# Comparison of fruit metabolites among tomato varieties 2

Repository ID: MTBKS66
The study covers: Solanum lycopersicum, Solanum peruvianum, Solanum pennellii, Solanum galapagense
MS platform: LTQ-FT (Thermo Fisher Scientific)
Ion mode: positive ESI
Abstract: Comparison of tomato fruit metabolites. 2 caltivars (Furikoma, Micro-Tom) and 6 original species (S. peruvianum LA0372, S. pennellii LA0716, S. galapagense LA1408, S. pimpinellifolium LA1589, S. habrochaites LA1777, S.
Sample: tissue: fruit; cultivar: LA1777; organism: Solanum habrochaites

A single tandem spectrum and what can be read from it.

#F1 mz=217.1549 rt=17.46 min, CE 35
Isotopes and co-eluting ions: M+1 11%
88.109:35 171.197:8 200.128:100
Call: Ion formula C10H21N2O3+; adduct and structure open.
Candidates for C10H20N2O3 [M+H]+, with the chance of each: 2-amino-5-oxo-5-(pentylamino)pentanoic acid, CCCCCNC(=O)CCC(N)C(=O)O: 0.29; something else: 0.71
